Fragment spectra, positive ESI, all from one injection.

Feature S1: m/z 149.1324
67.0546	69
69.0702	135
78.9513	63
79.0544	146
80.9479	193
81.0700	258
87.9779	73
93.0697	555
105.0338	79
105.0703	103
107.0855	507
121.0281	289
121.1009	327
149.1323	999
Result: Composition C11H17+; not identified further. It comes off at 8.0 min.
Peak assignments: 67.0546 C5H7+ (C6H10 lost); 69.0702 C5H9+ (C6H8 lost); 79.0544 C6H7+ (C5H10 lost); 81.0700 C6H9+ (C5H8 lost); 93.0697 C7H9+ (C4H8 lost); 105.0703 C8H9+ (C3H8 lost); 107.0855 C8H11+ (C3H6 lost); 121.1009 C9H13+ (C2H4 lost); 149.1323 C11H17+ (precursor)

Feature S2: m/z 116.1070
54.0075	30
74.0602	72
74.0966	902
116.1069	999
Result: Composition C6H14NO+; not identified further. Likely class: Carboxylic acids and derivatives. It comes off at 9.5 min.
Peak assignments: 74.0602 C3H8NO+ (C3H6 lost); 74.0966 C4H12N+ (C2H2O lost); 116.1069 C6H14NO+ (precursor)

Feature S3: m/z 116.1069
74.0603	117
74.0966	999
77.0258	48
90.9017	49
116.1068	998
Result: Composition C6H14NO+; not identified further. Likely class: Carboxylic acids and derivatives. It comes off at 10.1 min.
Peak assignments: 74.0603 C3H8NO+ (C3H6 lost); 74.0966 C4H12N+ (C2H2O lost); 116.1068 C6H14NO+ (precursor)

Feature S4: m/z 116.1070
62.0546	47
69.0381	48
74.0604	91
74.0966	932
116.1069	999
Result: Composition C6H14NO+; not identified further. Likely class: Carboxylic acids and derivatives. It comes off at 10.5 min.
Peak assignments: 74.0604 C3H8NO+ (C3H6 lost); 74.0966 C4H12N+ (C2H2O lost); 116.1069 C6H14NO+ (precursor)

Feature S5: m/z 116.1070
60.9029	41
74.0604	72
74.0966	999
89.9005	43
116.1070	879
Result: Composition C6H14NO+; not identified further. Likely class: Carboxylic acids and derivatives. It comes off at 10.8 min.
Peak assignments: 74.0604 C3H8NO+ (C3H6 lost); 74.0966 C4H12N+ (C2H2O lost); 116.1070 C6H14NO+ (precursor)

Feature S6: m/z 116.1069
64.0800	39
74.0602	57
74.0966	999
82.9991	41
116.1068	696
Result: Composition C6H14NO+; not identified further. Likely class: Carboxylic acids and derivatives. It comes off at 11.2 min.
Peak assignments: 74.0602 C3H8NO+ (C3H6 lost); 74.0966 C4H12N+ (C2H2O lost); 116.1068 C6H14NO+ (precursor)

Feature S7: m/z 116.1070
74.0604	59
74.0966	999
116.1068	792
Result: Composition C6H14NO+; not identified further. Likely class: Carboxylic acids and derivatives. It comes off at 11.6 min.
Peak assignments: 74.0604 C3H8NO+ (C3H6 lost); 74.0966 C4H12N+ (C2H2O lost); 116.1068 C6H14NO+ (precursor)

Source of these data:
Source given for the study: environmental samples
Instrument: Q Exactive
Sample: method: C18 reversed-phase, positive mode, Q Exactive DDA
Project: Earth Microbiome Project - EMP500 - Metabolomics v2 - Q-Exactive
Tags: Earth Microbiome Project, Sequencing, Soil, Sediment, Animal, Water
